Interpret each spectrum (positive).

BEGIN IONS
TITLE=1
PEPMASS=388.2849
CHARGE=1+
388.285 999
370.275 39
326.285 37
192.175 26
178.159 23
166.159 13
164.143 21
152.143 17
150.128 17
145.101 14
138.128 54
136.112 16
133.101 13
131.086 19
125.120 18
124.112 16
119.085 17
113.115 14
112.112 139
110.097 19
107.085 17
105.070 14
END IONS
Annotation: Fragment formulas: 138.128 C9H16N+, 112.112 C7H14N+. Ion formula C24H38NO3+; adduct and structure open. Estimated probability 0.99. Eluted at 5.6 min.

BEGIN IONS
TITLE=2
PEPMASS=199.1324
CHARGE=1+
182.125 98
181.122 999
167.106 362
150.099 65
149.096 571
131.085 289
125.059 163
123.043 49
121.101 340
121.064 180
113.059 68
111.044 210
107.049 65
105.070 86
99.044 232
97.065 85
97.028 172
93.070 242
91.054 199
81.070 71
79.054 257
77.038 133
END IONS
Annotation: Ion formula C11H19O3+; adduct and structure open. Estimated probability 1.00. Eluted at 8.5 min.

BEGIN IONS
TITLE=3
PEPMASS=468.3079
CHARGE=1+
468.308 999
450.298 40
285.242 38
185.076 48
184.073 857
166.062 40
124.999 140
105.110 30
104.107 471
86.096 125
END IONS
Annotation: Peaks explained: 184.073 C5H15NO4P+, 124.999 C2H6O4P+, 104.107 C5H14NO+. Lipid: LPC 14:0 (C22H46NO7P, [M+H]+). Branching and the place of the chain on the backbone are not determined. Eluted at 8.6 min.

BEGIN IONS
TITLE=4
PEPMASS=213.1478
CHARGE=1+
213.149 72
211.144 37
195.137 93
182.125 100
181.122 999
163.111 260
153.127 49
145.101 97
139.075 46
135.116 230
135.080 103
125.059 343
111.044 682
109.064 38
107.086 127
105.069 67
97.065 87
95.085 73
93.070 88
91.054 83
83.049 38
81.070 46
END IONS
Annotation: Fragments: 181.122 C11H17O2+, 163.111 C11H15O+, 125.059 C7H9O2+, 111.044 C6H7O2+. Ion formula C12H21O3+; adduct and structure open. Estimated probability 1.00. Eluted at 8.8 min.

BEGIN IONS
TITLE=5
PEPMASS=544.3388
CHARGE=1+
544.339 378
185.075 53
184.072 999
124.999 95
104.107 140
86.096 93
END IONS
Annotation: Assigned ions: 184.072 C5H15NO4P+, 124.999 C2H6O4P+, 104.107 C5H14NO+, 86.096 C5H12N+. Lipid: LPC 20:4 (C28H50NO7P, [M+H]+). The chain is known only by its carbons and double bonds. Eluted at 9.1 min.

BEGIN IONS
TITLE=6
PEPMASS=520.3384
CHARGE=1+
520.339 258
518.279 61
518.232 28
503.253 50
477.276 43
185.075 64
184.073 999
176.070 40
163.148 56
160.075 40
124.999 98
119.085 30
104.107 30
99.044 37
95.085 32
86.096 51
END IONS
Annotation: Fragments: 184.073 C5H15NO4P+, 163.148 C12H19+, 124.999 C2H6O4P+, 86.096 C5H12N+. Lipid: LPC 18:2 (C26H50NO7P, [M+H]+). Eluted at 9.2 min.

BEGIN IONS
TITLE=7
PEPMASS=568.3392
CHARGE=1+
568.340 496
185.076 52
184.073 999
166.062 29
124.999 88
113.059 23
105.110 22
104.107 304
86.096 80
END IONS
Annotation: Fragments: 184.073 C5H15NO4P+, 104.107 C5H14NO+. Lipid: LPC 22:6 (C30H50NO7P, [M+H]+). Eluted at 9.5 min.

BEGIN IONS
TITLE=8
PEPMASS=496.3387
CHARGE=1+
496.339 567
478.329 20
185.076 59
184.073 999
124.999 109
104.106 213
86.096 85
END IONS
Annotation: Fragments: 184.073 C5H15NO4P+, 124.999 C2H6O4P+, 104.106 C5H14NO+. [M+H]+ of LPC 16:0, C24H50NO7P (rule-based lipid annotation). Eluted at 9.6 min.

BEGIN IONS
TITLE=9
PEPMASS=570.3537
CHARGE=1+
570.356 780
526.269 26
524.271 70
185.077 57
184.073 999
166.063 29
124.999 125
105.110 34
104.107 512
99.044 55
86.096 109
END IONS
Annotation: Peaks explained: 184.073 C5H15NO4P+, 124.999 C2H6O4P+, 104.107 C5H14NO+, 86.096 C5H12N+. Fragments are those of a lysophosphatidylcholine. Mass fits LPC 22:5, C30H52NO7P, as [M+H]+. Eluted at 10.3 min.

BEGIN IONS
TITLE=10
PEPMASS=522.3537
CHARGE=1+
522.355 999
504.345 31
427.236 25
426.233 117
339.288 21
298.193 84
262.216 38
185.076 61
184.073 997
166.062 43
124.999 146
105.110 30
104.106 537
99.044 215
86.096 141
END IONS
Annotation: Fragments: 184.073 C5H15NO4P+, 124.999 C2H6O4P+, 104.106 C5H14NO+, 99.044 C5H7O2+. Fragments are those of a lysophosphatidylcholine. Mass fits LPC 18:1, C26H52NO7P, as [M+H]+. Eluted at 10.3 min.

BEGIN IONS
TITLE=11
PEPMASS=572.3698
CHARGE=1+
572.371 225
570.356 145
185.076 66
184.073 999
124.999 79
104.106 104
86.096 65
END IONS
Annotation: Main product ions: 184.073 C5H15NO4P+, 124.999 C2H6O4P+, 104.106 C5H14NO+, 86.096 C5H12N+. [M+H]+ of LPC 22:4, C30H54NO7P (rule-based lipid annotation). Eluted at 10.4 min.

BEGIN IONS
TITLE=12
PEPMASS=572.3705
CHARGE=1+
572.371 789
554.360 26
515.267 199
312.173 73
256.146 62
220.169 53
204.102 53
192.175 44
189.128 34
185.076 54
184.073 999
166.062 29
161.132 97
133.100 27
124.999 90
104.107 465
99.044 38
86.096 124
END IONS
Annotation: Fragments: 184.073 C5H15NO4P+, 104.107 C5H14NO+. Fragments are those of a lysophosphatidylcholine. Mass fits LPC 22:4, C30H54NO7P, as [M+H]+. Eluted at 11.0 min.

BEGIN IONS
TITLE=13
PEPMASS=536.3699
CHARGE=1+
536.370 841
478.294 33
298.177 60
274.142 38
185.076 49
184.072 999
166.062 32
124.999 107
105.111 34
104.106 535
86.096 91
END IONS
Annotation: Main product ions: 184.072 C5H15NO4P+, 124.999 C2H6O4P+, 104.106 C5H14NO+. lysophosphatidylcholine; LPC 19:1; C27H54NO7P; [M+H]+. Eluted at 11.5 min.

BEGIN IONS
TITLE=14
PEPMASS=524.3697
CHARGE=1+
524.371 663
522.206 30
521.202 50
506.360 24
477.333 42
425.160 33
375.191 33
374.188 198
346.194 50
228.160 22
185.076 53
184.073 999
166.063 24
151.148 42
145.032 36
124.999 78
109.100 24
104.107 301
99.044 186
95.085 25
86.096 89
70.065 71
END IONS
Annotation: Peaks explained: 184.073 C5H15NO4P+, 104.107 C5H14NO+, 99.044 C5H7O2+. LPC 18:0, C26H54NO7P, [M+H]+; lysophosphatidylcholine by its class-specific fragments. Eluted at 11.5 min.

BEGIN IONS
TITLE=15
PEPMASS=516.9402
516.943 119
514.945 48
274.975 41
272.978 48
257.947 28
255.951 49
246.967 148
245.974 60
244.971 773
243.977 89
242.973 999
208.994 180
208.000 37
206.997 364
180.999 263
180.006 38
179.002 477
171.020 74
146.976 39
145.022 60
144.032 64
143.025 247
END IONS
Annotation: Unassigned. Eluted at 12.9 min.

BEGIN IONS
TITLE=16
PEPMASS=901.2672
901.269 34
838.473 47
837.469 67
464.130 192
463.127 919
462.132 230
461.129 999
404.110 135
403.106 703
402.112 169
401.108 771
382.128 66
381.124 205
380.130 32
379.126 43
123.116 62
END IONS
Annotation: Unassigned. Eluted at 13.3 min.

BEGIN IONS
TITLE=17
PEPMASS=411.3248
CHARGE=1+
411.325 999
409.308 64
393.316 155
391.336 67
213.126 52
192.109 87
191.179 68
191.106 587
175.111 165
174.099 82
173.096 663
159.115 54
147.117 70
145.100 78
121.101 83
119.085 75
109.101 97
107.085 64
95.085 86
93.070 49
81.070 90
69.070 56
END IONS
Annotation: Peaks explained: 191.106 C12H15O2+, 175.111 C12H15O+, 173.096 C12H13O+, 109.101 C8H13+. Ion formula C28H43O2+; adduct and structure open. Likely class: Steroids and steroid derivatives. Estimated probability 1.00. Eluted at 15.0 min.

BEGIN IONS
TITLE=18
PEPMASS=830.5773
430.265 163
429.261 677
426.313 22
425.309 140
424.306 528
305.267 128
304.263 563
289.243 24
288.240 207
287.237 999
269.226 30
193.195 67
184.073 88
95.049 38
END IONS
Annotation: Unknown. Eluted at 15.1 min.

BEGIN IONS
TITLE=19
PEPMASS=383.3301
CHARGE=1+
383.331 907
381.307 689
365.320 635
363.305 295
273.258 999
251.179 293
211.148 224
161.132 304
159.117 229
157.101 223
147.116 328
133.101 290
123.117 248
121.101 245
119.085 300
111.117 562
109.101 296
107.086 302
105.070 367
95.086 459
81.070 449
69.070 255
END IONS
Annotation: Peaks explained: 365.320 C27H41+, 273.258 C20H33+, 111.117 C8H15+. Ion formula C27H43O+; adduct and structure open. Likely class: Steroids and steroid derivatives. Estimated probability 0.99. Eluted at 15.5 min.

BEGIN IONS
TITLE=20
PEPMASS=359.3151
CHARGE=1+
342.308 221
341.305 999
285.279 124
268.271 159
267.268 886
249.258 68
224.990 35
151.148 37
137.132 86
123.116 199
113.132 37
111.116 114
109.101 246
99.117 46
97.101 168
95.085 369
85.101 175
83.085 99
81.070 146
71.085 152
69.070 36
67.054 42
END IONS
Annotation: Fragments: 341.305 C21H41O3+, 267.268 C18H35O+. Level 3: C21H42O4 | [M+H]+ | MG 18:0 or isomer. (monoacylglycerol). Eluted at 15.5 min.

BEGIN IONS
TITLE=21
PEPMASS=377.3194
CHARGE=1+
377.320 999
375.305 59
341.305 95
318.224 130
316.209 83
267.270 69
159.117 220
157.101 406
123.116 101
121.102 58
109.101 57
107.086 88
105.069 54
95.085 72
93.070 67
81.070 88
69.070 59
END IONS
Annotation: Assigned ions: 159.117 C12H15+, 157.101 C12H13+, 123.116 C9H15+. Ion formula C28H41+; adduct and structure open. Estimated probability 0.92. Eluted at 15.7 min.

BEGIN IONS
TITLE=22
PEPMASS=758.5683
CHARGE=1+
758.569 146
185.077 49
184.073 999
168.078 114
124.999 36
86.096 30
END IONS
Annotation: Assigned ions: 184.073 C5H15NO4P+, 168.078 C5H15NO3P+. Lipid: PC 34:2 (C42H80NO8P, [M+H]+). Only the total of carbons and double bonds is known. Eluted at 16.1 min.

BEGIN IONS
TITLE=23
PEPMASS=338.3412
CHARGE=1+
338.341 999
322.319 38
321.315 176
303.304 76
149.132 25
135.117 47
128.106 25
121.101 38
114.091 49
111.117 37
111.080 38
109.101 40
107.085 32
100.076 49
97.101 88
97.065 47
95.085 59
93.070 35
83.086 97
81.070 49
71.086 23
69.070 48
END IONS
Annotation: Ion C22H44NO+, likely [M+H]+ of C22H43NO; structure open. Likely class: Fatty Acyls. Estimated probability 0.98. Eluted at 16.8 min.

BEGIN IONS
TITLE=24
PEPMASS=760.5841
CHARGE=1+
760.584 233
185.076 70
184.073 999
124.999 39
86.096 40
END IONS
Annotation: Fragment formulas: 184.073 C5H15NO4P+, 86.096 C5H12N+. [M+H]+ of PC 34:1, C42H82NO8P (rule-based lipid annotation). Eluted at 17.4 min.

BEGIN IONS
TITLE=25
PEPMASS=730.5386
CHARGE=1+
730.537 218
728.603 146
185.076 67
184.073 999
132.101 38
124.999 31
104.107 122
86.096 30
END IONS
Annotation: Main product ions: 184.073 C5H15NO4P+, 104.107 C5H14NO+. Lipid: PC 32:2 (C40H76NO8P, [M+H]+). Only the total of carbons and double bonds is known. Eluted at 18.2 min.

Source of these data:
Species: Dendrilla (sponge)
Setting: Solomon Islands
Material: frozen sponge tissue
Method: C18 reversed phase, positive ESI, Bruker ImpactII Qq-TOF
Extract: dichloromethane-methanol (1:1)
Title: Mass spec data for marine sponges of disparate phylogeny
